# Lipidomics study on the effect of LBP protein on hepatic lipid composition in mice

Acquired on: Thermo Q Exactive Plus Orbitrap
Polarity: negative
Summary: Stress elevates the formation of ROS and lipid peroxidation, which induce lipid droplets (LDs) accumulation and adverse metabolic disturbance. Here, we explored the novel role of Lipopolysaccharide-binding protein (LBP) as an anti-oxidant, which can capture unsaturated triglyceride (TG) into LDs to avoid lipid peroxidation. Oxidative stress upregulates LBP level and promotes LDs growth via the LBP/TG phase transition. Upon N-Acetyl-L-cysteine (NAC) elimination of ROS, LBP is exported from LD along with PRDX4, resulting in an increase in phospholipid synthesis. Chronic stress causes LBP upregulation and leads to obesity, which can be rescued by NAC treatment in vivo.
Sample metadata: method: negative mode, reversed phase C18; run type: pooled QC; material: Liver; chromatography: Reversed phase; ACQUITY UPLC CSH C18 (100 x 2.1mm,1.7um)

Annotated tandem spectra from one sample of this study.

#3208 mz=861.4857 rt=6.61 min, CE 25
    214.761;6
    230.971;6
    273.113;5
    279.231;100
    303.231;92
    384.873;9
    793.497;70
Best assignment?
Not annotated.

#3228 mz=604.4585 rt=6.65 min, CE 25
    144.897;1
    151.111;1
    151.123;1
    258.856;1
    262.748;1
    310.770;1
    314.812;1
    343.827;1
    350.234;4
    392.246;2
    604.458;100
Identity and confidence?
No confident match or formula.

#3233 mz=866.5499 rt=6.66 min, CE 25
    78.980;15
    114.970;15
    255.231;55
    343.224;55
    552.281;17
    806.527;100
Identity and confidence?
Lipid PC 38:6;O (C46H80NO9P, [M+HCOO]-); chains and positions are not fixed.

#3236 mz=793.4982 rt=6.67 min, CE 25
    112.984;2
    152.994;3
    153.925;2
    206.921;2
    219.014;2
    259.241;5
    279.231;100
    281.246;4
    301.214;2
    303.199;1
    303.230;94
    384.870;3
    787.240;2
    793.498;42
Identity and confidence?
phosphatidylglycerol (or its isomer BMP); PG 18:2_20:4; C44H75O10P; [M-H]-. Co-elutes with 3208, which gives this ion as a fragment: possibly formed in the source.

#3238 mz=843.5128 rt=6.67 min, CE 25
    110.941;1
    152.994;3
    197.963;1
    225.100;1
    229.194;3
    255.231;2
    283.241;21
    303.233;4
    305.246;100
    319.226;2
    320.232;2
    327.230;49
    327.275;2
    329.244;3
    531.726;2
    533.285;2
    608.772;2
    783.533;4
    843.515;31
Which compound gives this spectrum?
[M-H]- of PG 20:3_22:6, C48H77O10P (rule-based lipid annotation).

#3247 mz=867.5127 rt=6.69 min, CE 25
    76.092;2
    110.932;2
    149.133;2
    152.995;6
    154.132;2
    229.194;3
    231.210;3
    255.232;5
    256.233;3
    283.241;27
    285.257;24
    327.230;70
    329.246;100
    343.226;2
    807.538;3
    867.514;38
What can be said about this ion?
[M-H]- of PG 22:5_22:6, C50H77O10P (rule-based lipid annotation).

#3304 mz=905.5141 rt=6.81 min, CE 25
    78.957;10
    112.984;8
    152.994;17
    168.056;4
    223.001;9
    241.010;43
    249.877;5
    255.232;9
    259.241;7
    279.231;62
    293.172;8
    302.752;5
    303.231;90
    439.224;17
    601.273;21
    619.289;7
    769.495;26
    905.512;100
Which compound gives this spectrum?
[M-H]- of PI 20:4_20:4, C49H79O13P (rule-based lipid annotation).

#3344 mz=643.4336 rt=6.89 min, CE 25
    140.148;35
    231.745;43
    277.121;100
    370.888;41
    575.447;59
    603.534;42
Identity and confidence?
No annotation.

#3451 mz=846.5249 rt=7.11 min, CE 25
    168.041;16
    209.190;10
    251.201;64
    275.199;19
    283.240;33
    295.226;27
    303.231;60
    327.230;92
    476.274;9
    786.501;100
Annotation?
Level 3: PC 16:2_22:6 | C46H76NO8P | [M+HCOO]-.

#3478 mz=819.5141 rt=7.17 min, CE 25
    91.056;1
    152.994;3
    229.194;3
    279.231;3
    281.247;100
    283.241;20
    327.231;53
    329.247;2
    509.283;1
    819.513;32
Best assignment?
Head-group and chain ions give phosphatidylglycerol (or its isomer BMP): PG 18:1_22:6, C46H77O10P, [M-H]-. Double-bond positions are not determined.

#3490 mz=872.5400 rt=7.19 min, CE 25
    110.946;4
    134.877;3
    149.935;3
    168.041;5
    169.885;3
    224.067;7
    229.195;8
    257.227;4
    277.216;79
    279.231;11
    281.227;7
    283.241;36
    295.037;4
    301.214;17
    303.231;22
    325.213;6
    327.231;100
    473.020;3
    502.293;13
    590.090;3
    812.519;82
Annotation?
Fragments are those of a phosphatidylcholine. Mass fits PC 18:3_22:6, C48H78NO8P, as [M+HCOO]-.

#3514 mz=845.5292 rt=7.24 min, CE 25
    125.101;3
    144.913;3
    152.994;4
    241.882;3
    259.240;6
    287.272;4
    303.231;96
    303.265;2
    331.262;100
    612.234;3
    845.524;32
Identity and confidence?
phosphatidylglycerol (or its isomer BMP); PG 20:4_22:4; C48H79O10P; [M-H]-.

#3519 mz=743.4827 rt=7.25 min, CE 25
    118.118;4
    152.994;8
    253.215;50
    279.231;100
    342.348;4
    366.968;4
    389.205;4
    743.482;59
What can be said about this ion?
Head-group and chain ions give phosphatidylglycerol (or its isomer BMP): PG 16:1_18:2, C40H73O10P, [M-H]-.

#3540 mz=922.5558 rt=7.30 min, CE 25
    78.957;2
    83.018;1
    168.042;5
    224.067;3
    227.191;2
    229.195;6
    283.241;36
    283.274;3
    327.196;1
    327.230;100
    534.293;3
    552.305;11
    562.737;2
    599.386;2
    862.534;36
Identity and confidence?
Lipid: PC 22:6_22:6 (C52H80NO8P, [M+HCOO]-). Chain lengths come from the fragments; sn-positions and double-bond positions are open.

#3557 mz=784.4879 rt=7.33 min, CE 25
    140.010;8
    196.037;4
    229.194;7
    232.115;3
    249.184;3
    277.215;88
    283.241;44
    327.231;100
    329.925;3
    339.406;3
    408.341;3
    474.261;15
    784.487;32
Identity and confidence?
[M-H]- of PE 18:3_22:6, C45H72NO8P (rule-based lipid annotation). Double-bond positions are not determined.

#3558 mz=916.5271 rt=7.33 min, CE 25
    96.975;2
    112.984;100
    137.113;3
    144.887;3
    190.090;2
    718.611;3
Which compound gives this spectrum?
Unknown.

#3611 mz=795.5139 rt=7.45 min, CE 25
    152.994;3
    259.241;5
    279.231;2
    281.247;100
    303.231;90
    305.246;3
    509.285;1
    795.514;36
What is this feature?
phosphatidylglycerol (or its isomer BMP); PG 18:1_20:4; C44H77O10P; [M-H]-.

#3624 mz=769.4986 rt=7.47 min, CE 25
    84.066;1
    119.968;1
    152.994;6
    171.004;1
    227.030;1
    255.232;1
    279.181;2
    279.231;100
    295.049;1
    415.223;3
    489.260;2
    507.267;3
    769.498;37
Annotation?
Lipid: PG 18:2_18:2 (C42H75O10P, [M-H]-).

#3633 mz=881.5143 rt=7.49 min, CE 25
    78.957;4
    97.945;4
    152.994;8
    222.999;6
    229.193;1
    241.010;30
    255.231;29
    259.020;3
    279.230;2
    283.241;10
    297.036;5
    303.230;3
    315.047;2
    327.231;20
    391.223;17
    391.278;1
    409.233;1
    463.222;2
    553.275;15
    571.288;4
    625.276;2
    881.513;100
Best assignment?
phosphatidylinositol; PI 16:0_22:6; C47H79O13P; [M-H]-. Double-bond positions are not determined.

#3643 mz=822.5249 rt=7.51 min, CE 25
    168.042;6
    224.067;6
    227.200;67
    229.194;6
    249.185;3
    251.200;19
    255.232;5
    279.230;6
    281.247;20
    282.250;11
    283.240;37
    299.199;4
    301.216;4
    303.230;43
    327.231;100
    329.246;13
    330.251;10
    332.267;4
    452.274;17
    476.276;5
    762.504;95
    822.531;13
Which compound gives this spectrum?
[M+HCOO]- of PC 14:0_22:6, C44H76NO8P (rule-based lipid annotation). Double-bond positions are not determined.
